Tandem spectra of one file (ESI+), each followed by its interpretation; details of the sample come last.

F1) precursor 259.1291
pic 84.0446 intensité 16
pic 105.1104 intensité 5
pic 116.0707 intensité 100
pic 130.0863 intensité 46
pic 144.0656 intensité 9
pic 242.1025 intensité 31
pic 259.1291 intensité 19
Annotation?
C11H19N2O5+; most likely C11H18N2O5 as [M+H]+. No structure assigned. Class: Carboxylic acids and derivatives. Retention time: 49 s.
Assigned peaks: m/z 84.0446 C4H6NO+; m/z 116.0707 C5H10NO2+; m/z 130.0863 C6H12NO2+; m/z 144.0656 C6H10NO3+; m/z 242.1025 C11H16NO5+; m/z 259.1291 C11H19N2O5+ precursor

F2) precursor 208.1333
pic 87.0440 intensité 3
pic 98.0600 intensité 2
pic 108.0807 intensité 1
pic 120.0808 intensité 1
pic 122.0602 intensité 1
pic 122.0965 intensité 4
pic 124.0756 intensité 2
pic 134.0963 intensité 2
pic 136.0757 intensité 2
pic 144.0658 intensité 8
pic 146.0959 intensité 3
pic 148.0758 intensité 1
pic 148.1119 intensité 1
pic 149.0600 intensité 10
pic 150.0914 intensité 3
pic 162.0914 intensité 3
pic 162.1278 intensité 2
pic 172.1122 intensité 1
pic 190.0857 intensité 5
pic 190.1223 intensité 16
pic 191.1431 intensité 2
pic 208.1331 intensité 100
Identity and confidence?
Composition C12H18NO2+; not identified further. Retention time: 48 s.
Assigned peaks: m/z 87.0440 C4H7O2+; m/z 98.0600 C5H8NO+; m/z 108.0807 C7H10N+; m/z 120.0808 C8H10N+; m/z 122.0602 C7H8NO+; m/z 122.0965 C8H12N+; m/z 124.0756 C7H10NO+; m/z 134.0963 C9H12N+; m/z 136.0757 C8H10NO+; m/z 146.0959 C10H12N+; m/z 148.0758 C9H10NO+; m/z 148.1119 C10H14N+; m/z 149.0600 C9H9O2+; m/z 150.0914 C9H12NO+; m/z 162.0914 C10H12NO+; m/z 162.1278 C11H16N+; m/z 172.1122 C12H14N+; m/z 190.1223 C12H16NO+; m/z 208.1331 C12H18NO2+ precursor

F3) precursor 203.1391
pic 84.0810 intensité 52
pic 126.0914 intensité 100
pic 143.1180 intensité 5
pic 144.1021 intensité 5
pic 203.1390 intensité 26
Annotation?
Composition C9H19N2O3+; not identified further. Retention time: 48 s.
Assigned peaks: m/z 84.0810 C5H10N+; m/z 126.0914 C7H12NO+; m/z 143.1180 C7H15N2O+; m/z 144.1021 C7H14NO2+; m/z 203.1390 C9H19N2O3+ precursor

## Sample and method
Source given for the study: environmental samples
Run details: method: laboratory 1; extract: PPL solid-phase extraction; material: algae extract
Data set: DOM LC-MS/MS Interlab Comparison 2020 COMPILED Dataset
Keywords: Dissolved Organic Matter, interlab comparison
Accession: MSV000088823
